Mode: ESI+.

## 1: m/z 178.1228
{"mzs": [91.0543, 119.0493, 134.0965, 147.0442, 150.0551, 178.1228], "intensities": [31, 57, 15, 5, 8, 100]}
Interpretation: The ion is C11H16NO+. RT 229 s.
Fragment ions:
  91.0543 = C7H7+ loss of C4H9NO
  119.0493 = C8H7O+ loss of C3H9N
  134.0965 = C9H12N+ loss of C2H4O
  178.1228 = C11H16NO+ (precursor)

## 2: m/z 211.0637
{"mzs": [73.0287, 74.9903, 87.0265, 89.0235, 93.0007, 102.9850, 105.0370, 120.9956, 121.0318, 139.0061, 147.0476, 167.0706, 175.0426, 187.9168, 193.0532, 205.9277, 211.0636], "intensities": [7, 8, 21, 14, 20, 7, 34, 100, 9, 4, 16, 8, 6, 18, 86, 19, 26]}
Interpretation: Ion C7H15O5S+, likely [M+H]+ of C7H14O5S; structure open. RT 247 s.
Fragment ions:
  73.0287 = C3H5O2+
  74.9903 = C2H3OS+
  87.0265 = C4H7S+
  89.0235 = C3H5O3+
  93.0007 = C2H5O2S+
  102.9850 = C3H3O2S+
  105.0370 = C4H9OS+
  120.9956 = C3H5O3S+ loss of C4H10O2
  121.0318 = C4H9O2S+ loss of C3H6O3
  139.0061 = C3H7O4S+ loss of C4H8O
  147.0476 = C6H11O2S+ loss of CH2O2 + H2O
  175.0426 = C7H11O3S+ loss of 2 H2O
  193.0532 = C7H13O4S+ loss of H2O
  211.0636 = C7H15O5S+ (precursor)

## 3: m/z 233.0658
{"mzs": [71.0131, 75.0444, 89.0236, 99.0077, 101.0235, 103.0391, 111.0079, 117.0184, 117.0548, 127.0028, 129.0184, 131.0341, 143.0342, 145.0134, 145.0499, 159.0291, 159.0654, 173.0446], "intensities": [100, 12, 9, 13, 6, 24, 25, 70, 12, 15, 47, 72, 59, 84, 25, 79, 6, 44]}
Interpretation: The ion is C9H13O7+. RT 242 s.
Fragment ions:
  71.0131 = C3H3O2+
  75.0444 = C3H7O2+
  89.0236 = C3H5O3+
  99.0077 = C4H3O3+
  101.0235 = C4H5O3+
  103.0391 = C4H7O3+
  111.0079 = C5H3O3+
  117.0184 = C4H5O4+
  117.0548 = C5H9O3+
  127.0028 = C5H3O4+
  129.0184 = C5H5O4+
  131.0341 = C5H7O4+
  143.0342 = C6H7O4+ loss of C3H6O3
  145.0134 = C5H5O5+ loss of C4H8O2
  145.0499 = C6H9O4+ loss of C3H4O3
  159.0291 = C6H7O5+ loss of C3H6O2
  159.0654 = C7H11O4+ loss of C2H2O3
  173.0446 = C7H9O5+ loss of C2H4O2

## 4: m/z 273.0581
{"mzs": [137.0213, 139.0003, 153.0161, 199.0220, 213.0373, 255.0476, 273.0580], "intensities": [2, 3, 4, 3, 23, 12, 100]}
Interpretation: Ion C9H14NaO8+, likely [M+Na]+ of C9H14O8; structure open. RT 241 s.
Fragment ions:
  137.0213 = C5H6NaO3+
  139.0003 = C4H4NaO4+
  153.0161 = C5H6NaO4+
  199.0220 = C6H8NaO6+ loss of C3H6O2
  213.0373 = C7H10NaO6+ loss of C2H4O2
  255.0476 = C9H12NaO7+ loss of H2O
  273.0580 = C9H14NaO8+ (precursor)
Structure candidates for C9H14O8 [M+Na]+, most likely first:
  O=C1OC(C(O)CO)C(OCC(O)CO)=C1O (0.11)
  something else (0.89)

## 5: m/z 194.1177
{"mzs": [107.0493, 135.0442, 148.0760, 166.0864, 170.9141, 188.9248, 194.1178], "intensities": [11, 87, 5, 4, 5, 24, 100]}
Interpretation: The ion is C11H16NO2+. RT 248 s.
Fragment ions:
  107.0493 = C7H7O+ loss of C4H9NO
  135.0442 = C8H7O2+ loss of C3H9N
  148.0760 = C9H10NO+ loss of C2H6O
  166.0864 = C9H12NO2+ loss of C2H4
  194.1178 = C11H16NO2+ (precursor)

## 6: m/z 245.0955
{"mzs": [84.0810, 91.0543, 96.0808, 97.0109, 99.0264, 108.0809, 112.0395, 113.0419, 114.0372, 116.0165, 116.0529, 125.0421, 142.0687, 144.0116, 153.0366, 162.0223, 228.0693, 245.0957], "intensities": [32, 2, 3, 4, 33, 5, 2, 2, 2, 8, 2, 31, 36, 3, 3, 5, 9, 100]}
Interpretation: The ion is C10H17N2O3S+. Likely class: Carboxylic acids and derivatives. RT 232 s.
Fragment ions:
  84.0810 = C5H10N+
  91.0543 = C7H7+
  96.0808 = C6H10N+
  97.0109 = C5H5S+
  99.0264 = C5H7S+
  108.0809 = C7H10N+
  112.0395 = C5H6NO2+
  113.0419 = C6H9S+
  114.0372 = C5H8NS+
  116.0165 = C4H6NOS+
  116.0529 = C5H10NS+
  125.0421 = C7H9S+
  142.0687 = C7H12NS+
  144.0116 = C5H6NO2S+
  153.0366 = C8H9OS+ loss of C2H8N2O2
  162.0223 = C5H8NO3S+ loss of C5H9N
  228.0693 = C10H14NO3S+ loss of NH3
  245.0957 = C10H17N2O3S+ (precursor)

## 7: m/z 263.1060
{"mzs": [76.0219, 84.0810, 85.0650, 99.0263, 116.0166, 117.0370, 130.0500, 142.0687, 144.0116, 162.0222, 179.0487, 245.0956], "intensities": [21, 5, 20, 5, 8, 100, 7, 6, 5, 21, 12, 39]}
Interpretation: Ion C10H19N2O4S+, likely [M+H]+ of C10H18N2O4S; structure open. Likely class: Carboxylic acids and derivatives. RT 227 s.
Fragment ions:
  76.0219 = C2H6NS+
  84.0810 = C5H10N+
  85.0650 = C5H9O+
  99.0263 = C5H7S+
  116.0166 = C4H6NOS+
  117.0370 = C5H9OS+
  130.0500 = C5H8NO3+
  142.0687 = C7H12NS+
  144.0116 = C5H6NO2S+
  162.0222 = C5H8NO3S+
  179.0487 = C5H11N2O3S+ loss of C5H8O
  245.0956 = C10H17N2O3S+ loss of H2O

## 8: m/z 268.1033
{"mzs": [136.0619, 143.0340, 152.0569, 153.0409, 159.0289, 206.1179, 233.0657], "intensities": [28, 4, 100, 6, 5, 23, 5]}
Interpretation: Ion C10H14N5O4+, likely [M+H]+ of C10H13N5O4; structure open. RT 228 s.
Fragment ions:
  136.0619 = C5H6N5+
  143.0340 = C6H7O4+
  152.0569 = C5H6N5O+
  153.0409 = C5H5N4O2+
Structure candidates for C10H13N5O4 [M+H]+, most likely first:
  2'-Deoxyguanosine, N=c1nc(O)c2ncn(C3CC(O)C(CO)O3)c2[nH]1 (0.10)
  Nc1nc(=O)c2ncn(C3OC(CO)CC3O)c2[nH]1 (0.04)
  something else (0.86)

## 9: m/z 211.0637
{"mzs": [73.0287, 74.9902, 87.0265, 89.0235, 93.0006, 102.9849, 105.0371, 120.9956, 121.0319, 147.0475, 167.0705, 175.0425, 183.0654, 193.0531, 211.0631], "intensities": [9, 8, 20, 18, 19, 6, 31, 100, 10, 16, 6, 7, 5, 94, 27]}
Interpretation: Ion C7H15O5S+, likely [M+H]+ of C7H14O5S; structure open. RT 238 s.
Fragment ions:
  73.0287 = C3H5O2+
  74.9902 = C2H3OS+
  87.0265 = C4H7S+
  89.0235 = C3H5O3+
  93.0006 = C2H5O2S+
  102.9849 = C3H3O2S+
  105.0371 = C4H9OS+
  120.9956 = C3H5O3S+ loss of C4H10O2
  121.0319 = C4H9O2S+ loss of C3H6O3
  147.0475 = C6H11O2S+ loss of CH2O2 + H2O
  175.0425 = C7H11O3S+ loss of 2 H2O
  193.0531 = C7H13O4S+ loss of H2O
  211.0631 = C7H15O5S+ (precursor)

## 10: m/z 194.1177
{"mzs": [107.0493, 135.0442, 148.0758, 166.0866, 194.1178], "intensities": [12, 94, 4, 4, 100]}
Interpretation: The ion is C11H16NO2+. RT 226 s.
Fragment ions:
  107.0493 = C7H7O+ loss of C4H9NO
  135.0442 = C8H7O2+ loss of C3H9N
  148.0758 = C9H10NO+ loss of C2H6O
  166.0866 = C9H12NO2+ loss of C2H4
  194.1178 = C11H16NO2+ (precursor)

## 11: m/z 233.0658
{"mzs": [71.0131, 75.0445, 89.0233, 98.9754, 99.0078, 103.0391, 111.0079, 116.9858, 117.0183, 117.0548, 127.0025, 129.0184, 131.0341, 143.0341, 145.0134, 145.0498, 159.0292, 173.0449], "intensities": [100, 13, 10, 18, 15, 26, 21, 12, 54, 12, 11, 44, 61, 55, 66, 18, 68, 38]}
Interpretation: The ion is C9H13O7+. RT 233 s.
Fragment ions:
  71.0131 = C3H3O2+
  75.0445 = C3H7O2+
  89.0233 = C3H5O3+
  99.0078 = C4H3O3+
  103.0391 = C4H7O3+
  111.0079 = C5H3O3+
  117.0183 = C4H5O4+
  117.0548 = C5H9O3+
  127.0025 = C5H3O4+
  129.0184 = C5H5O4+
  131.0341 = C5H7O4+
  143.0341 = C6H7O4+ loss of C3H6O3
  145.0134 = C5H5O5+ loss of C4H8O2
  145.0498 = C6H9O4+ loss of C3H4O3
  159.0292 = C6H7O5+ loss of C3H6O2
  173.0449 = C7H9O5+ loss of C2H4O2

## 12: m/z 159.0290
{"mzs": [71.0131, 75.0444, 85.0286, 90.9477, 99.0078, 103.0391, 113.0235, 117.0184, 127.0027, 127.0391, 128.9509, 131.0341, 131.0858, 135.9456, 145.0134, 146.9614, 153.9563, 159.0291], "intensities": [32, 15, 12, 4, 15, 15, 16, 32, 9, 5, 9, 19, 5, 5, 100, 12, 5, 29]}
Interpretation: Best ion formula, uncertain: C6H7O5+. RT 244 s.
Fragment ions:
  71.0131 = C3H3O2+ loss of C3H4O3
  75.0444 = C3H7O2+ loss of C3O3
  85.0286 = C4H5O2+ loss of C2H2O3
  99.0078 = C4H3O3+ loss of C2H4O2
  103.0391 = C4H7O3+ loss of C2O2
  113.0235 = C5H5O3+ loss of CH2O2
  117.0184 = C4H5O4+ loss of C2H2O
  127.0027 = C5H3O4+ loss of CH4O
  131.0341 = C5H7O4+ loss of CO
  145.0134 = C5H5O5+ loss of CH2
  159.0291 = C6H7O5+ (precursor)

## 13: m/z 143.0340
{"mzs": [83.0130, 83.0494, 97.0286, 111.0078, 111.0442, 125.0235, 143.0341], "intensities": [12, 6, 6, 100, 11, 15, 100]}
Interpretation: The ion is C6H7O4+. RT 246 s.
Fragment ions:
  83.0130 = C4H3O2+ loss of C2H4O2
  97.0286 = C5H5O2+ loss of CH2O2
  111.0078 = C5H3O3+ loss of CH4O
  125.0235 = C6H5O3+ loss of H2O
  143.0341 = C6H7O4+ (precursor)

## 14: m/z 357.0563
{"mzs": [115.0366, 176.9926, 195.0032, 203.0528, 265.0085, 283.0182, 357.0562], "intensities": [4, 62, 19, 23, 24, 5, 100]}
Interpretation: Ion C9H19NaO11P+, likely [M+Na]+ of C9H19O11P; structure open. RT 237 s.
Fragment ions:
  115.0366 = C3H8NaO3+
  176.9926 = C3H7NaO5P+
  195.0032 = C3H9NaO6P+
  203.0528 = C6H12NaO6+
  265.0085 = C6H11NaO8P+ loss of C3H8O3
  283.0182 = C6H13NaO9P+ loss of C3H6O2
  357.0562 = C9H19NaO11P+ (precursor)
Structure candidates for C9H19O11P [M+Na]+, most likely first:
  Glycerylphosphoinositol, O=P(O)(OCC(O)CO)OC1C(O)C(O)C(O)C(O)C1O (0.40)
  O=P(O)(OC(CO)CO)OC1C(O)C(O)C(O)C(O)C1O (in silico) (0.05)
  O=P(O)(OCC(O)CO)OC1OC(CO)C(O)C(O)C1O (0.04)
  something else (0.51)

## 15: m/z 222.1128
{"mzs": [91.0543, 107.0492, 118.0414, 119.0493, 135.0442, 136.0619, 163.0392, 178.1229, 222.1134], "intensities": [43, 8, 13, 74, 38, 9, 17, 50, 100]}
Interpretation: The ion is C12H16NO3+. RT 232 s.
Fragment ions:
  91.0543 = C7H7+
  107.0492 = C7H7O+
  118.0414 = C8H6O+•
  119.0493 = C8H7O+
  135.0442 = C8H7O2+ loss of C4H9NO
  163.0392 = C9H7O3+ loss of C3H9N
  178.1229 = C11H16NO+ loss of CO2
  222.1134 = C12H16NO3+ (precursor)

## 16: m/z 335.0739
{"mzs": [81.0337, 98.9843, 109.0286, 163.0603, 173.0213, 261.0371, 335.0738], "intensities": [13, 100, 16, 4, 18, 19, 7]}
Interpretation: Ion C9H20O11P+, likely [M+H]+ of C9H19O11P; structure open. Likely class: Glycerophospholipids. RT 245 s.
Fragment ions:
  81.0337 = C5H5O+
  98.9843 = H4O4P+
  109.0286 = C6H5O2+
  163.0603 = C6H11O5+
  173.0213 = C3H10O6P+
  261.0371 = C6H14O9P+ loss of C3H6O2
  335.0738 = C9H20O11P+ (precursor)
Structure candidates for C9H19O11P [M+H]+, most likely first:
  Glycerylphosphoinositol, O=P(O)(OCC(O)CO)OC1C(O)C(O)C(O)C(O)C1O (0.39)
  O=P(O)(OCC(O)CO)OC1OC(CO)C(O)C(O)C1O (0.04)
  O=P(O)(OC(CO)CO)OC1C(O)C(O)C(O)C(O)C1O (in silico) (0.03)
  something else (0.54)

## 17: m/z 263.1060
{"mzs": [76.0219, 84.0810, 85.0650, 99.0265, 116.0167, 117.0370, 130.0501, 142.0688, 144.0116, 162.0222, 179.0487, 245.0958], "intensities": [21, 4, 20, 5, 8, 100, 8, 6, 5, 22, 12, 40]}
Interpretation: Ion C10H19N2O4S+, likely [M+H]+ of C10H18N2O4S; structure open. Likely class: Carboxylic acids and derivatives. RT 245 s.
Fragment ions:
  76.0219 = C2H6NS+
  84.0810 = C5H10N+
  85.0650 = C5H9O+
  99.0265 = C5H7S+
  116.0167 = C4H6NOS+
  117.0370 = C5H9OS+
  130.0501 = C5H8NO3+
  142.0688 = C7H12NS+
  144.0116 = C5H6NO2S+
  162.0222 = C5H8NO3S+
  179.0487 = C5H11N2O3S+ loss of C5H8O
  245.0958 = C10H17N2O3S+ loss of H2O

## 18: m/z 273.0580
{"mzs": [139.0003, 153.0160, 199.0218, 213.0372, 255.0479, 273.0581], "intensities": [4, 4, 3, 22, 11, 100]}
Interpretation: Ion C9H14NaO8+, likely [M+Na]+ of C9H14O8; structure open. RT 231 s.
Fragment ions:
  139.0003 = C4H4NaO4+
  153.0160 = C5H6NaO4+
  199.0218 = C6H8NaO6+ loss of C3H6O2
  213.0372 = C7H10NaO6+ loss of C2H4O2
  255.0479 = C9H12NaO7+ loss of H2O
  273.0581 = C9H14NaO8+ (precursor)
Structure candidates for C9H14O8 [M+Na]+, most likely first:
  O=C1OC(C(O)CO)C(OCC(O)CO)=C1O (0.11)
  something else (0.89)

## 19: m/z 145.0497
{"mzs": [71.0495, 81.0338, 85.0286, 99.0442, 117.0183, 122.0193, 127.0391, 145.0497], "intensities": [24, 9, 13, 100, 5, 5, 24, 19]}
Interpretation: The ion is C6H9O4+. RT 241 s.
Fragment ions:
  71.0495 = C4H7O+ loss of C2H2O3
  81.0338 = C5H5O+ loss of CH2O2 + H2O
  85.0286 = C4H5O2+ loss of C2H4O2
  99.0442 = C5H7O2+ loss of CH2O2
  117.0183 = C4H5O4+ loss of C2H4
  127.0391 = C6H7O3+ loss of H2O
  145.0497 = C6H9O4+ (precursor)

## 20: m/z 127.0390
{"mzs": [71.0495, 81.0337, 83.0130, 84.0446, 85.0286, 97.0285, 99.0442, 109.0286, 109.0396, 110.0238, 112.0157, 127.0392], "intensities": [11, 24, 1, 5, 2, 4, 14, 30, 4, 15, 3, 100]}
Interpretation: The ion is C6H7O3+. RT 242 s.
Fragment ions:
  71.0495 = C4H7O+ loss of C2O2
  81.0337 = C5H5O+ loss of CH2O2
  83.0130 = C4H3O2+ loss of C2H4O
  85.0286 = C4H5O2+ loss of C2H2O
  97.0285 = C5H5O2+ loss of CH2O
  99.0442 = C5H7O2+ loss of CO
  109.0286 = C6H5O2+ loss of H2O
  127.0392 = C6H7O3+ (precursor)

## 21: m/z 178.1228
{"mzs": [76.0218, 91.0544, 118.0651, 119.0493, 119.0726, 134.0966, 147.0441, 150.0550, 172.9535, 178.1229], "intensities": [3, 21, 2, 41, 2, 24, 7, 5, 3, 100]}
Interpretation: The ion is C11H16NO+. RT 239 s.
Fragment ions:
  91.0544 = C7H7+ loss of C4H9NO
  118.0651 = C8H8N+ loss of C3H8O
  119.0493 = C8H7O+ loss of C3H9N
  134.0966 = C9H12N+ loss of C2H4O
  178.1229 = C11H16NO+ (precursor)
Structure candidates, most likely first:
  Phenmetrazine, CC1NCCOC1c1ccccc1 as [M+H]+ (0.34)
  [(E)-2-(4-hydroxyphenyl)ethenyl]-trimethylazanium, C[N+](C)(C)C=Cc1ccc(O)cc1 as [M]+ (0.03)
  something else (0.63)

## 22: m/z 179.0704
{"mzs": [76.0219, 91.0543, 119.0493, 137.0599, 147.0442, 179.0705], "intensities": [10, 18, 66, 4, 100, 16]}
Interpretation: The ion is C10H11O3+. RT 241 s.
Fragment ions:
  91.0543 = C7H7+ loss of C3H4O3
  119.0493 = C8H7O+ loss of C2H4O2
  137.0599 = C8H9O2+ loss of C2H2O
  147.0442 = C9H7O2+ loss of CH4O
  179.0705 = C10H11O3+ (precursor)
Structure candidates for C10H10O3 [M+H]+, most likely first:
  Methyl 4-hydroxycinnamate, COC(=O)C=Cc1ccc(O)cc1 (0.30)
  Coniferyl aldehyde, COc1cc(C=CC=O)ccc1O (0.12)
  something else (0.58)

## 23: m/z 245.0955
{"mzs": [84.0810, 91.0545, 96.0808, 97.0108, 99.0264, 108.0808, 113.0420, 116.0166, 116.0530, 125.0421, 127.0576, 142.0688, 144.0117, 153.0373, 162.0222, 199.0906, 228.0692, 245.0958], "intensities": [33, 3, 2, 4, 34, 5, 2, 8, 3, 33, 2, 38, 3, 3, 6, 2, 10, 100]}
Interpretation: The ion is C10H17N2O3S+. Likely class: Carboxylic acids and derivatives. RT 241 s.
Fragment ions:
  84.0810 = C5H10N+
  91.0545 = C7H7+
  96.0808 = C6H10N+
  97.0108 = C5H5S+
  99.0264 = C5H7S+
  108.0808 = C7H10N+
  113.0420 = C6H9S+
  116.0166 = C4H6NOS+
  116.0530 = C5H10NS+
  125.0421 = C7H9S+
  127.0576 = C7H11S+
  142.0688 = C7H12NS+
  144.0117 = C5H6NO2S+
  153.0373 = C8H9OS+ loss of C2H8N2O2
  162.0222 = C5H8NO3S+ loss of C5H9N
  199.0906 = C9H15N2OS+ loss of CH2O2
  228.0692 = C10H14NO3S+ loss of NH3
  245.0958 = C10H17N2O3S+ (precursor)

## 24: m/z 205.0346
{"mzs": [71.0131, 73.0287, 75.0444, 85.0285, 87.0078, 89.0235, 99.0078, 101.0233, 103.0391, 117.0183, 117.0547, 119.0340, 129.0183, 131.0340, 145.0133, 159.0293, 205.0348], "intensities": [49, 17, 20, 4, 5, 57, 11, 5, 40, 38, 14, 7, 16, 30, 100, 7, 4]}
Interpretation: Best ion formula, uncertain: C7H9O7+. RT 230 s.
Fragment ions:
  71.0131 = C3H3O2+
  73.0287 = C3H5O2+
  75.0444 = C3H7O2+
  85.0285 = C4H5O2+
  87.0078 = C3H3O3+
  89.0235 = C3H5O3+
  99.0078 = C4H3O3+
  101.0233 = C4H5O3+
  103.0391 = C4H7O3+
  117.0183 = C4H5O4+ loss of C3H4O3
  117.0547 = C5H9O3+ loss of C2O4
  119.0340 = C4H7O4+ loss of C3H2O3
  129.0183 = C5H5O4+ loss of C2H4O3
  131.0340 = C5H7O4+ loss of C2H2O3
  145.0133 = C5H5O5+ loss of C2H4O2
  159.0293 = C6H7O5+ loss of CH2O2
  205.0348 = C7H9O7+ (precursor)

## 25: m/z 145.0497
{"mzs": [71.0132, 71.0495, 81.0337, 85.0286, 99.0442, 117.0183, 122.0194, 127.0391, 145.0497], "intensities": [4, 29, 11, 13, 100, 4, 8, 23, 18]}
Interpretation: The ion is C6H9O4+. RT 231 s.
Fragment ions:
  71.0132 = C3H3O2+ loss of C3H6O2
  71.0495 = C4H7O+ loss of C2H2O3
  81.0337 = C5H5O+ loss of CH2O2 + H2O
  85.0286 = C4H5O2+ loss of C2H4O2
  99.0442 = C5H7O2+ loss of CH2O2
  117.0183 = C4H5O4+ loss of C2H4
  127.0391 = C6H7O3+ loss of H2O
  145.0497 = C6H9O4+ (precursor)

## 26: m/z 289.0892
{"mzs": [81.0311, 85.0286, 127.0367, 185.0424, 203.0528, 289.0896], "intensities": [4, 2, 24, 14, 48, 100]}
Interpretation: Ion C10H18NaO8+, likely [M+Na]+ of C10H18O8; structure open. Likely class: Organooxygen compounds. RT 226 s.
Fragment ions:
  81.0311 = C3H6NaO+
  85.0286 = C4H5O2+
  127.0367 = C4H8NaO3+
  185.0424 = C6H10NaO5+
  203.0528 = C6H12NaO6+ loss of C4H6O2
  289.0896 = C10H18NaO8+ (precursor)
Structure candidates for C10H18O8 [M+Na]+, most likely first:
  CC(C)(OC1OC(CO)C(O)C(O)C1O)C(=O)O (0.46)
  CC(C)(O)C(=O)OC1OC(CO)C(O)C(O)C1O (in silico) (0.04)
  something else (0.50)

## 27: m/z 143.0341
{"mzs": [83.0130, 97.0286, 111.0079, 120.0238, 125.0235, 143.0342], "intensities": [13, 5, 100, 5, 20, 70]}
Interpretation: Level 3: related to the [M+H]+ ion of 3,4-Dihydroxymandelic acid, O=C(O)C(O)c1ccc(O)c(O)c1, with -C2H2O (-42.0106 Da). Formula C6H6O4, [M+H]+. The link is tentative. RT 237 s.
Fragment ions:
  83.0130 = C4H3O2+ loss of C2H4O2
  111.0079 = C5H3O3+ loss of CH4O
  125.0235 = C6H5O3+ loss of H2O
  143.0342 = C6H7O4+ (precursor)

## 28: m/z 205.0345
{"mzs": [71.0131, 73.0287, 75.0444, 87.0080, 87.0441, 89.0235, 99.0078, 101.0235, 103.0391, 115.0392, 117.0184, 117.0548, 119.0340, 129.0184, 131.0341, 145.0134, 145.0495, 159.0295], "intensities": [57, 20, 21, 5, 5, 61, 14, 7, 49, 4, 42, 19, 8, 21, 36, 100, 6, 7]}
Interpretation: Best ion formula, uncertain: C7H9O7+. RT 239 s.
Fragment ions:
  71.0131 = C3H3O2+
  73.0287 = C3H5O2+
  75.0444 = C3H7O2+
  87.0080 = C3H3O3+
  87.0441 = C4H7O2+
  89.0235 = C3H5O3+
  99.0078 = C4H3O3+
  101.0235 = C4H5O3+
  103.0391 = C4H7O3+
  115.0392 = C5H7O3+ loss of C2H2O4
  117.0184 = C4H5O4+ loss of C3H4O3
  117.0548 = C5H9O3+ loss of C2O4
  119.0340 = C4H7O4+ loss of C3H2O3
  129.0184 = C5H5O4+ loss of C2H4O3
  131.0341 = C5H7O4+ loss of C2H2O3
  145.0134 = C5H5O5+ loss of C2H4O2
  159.0295 = C6H7O5+ loss of CH2O2

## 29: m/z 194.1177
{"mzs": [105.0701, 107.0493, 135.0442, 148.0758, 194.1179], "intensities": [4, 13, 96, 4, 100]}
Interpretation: The ion is C11H16NO2+. RT 235 s.
Fragment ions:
  105.0701 = C8H9+ loss of C3H7NO2
  107.0493 = C7H7O+ loss of C4H9NO
  135.0442 = C8H7O2+ loss of C3H9N
  148.0758 = C9H10NO+ loss of C2H6O
  194.1179 = C11H16NO2+ (precursor)

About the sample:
Study organism: Solanum lycopersicum
Instrument: Q Exactive
Material: soil
Method: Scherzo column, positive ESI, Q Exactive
Extract: methanol-water (1:1)
Study: Tomato Endophyte Positive Mode
Keywords: Tomato, Endophyte
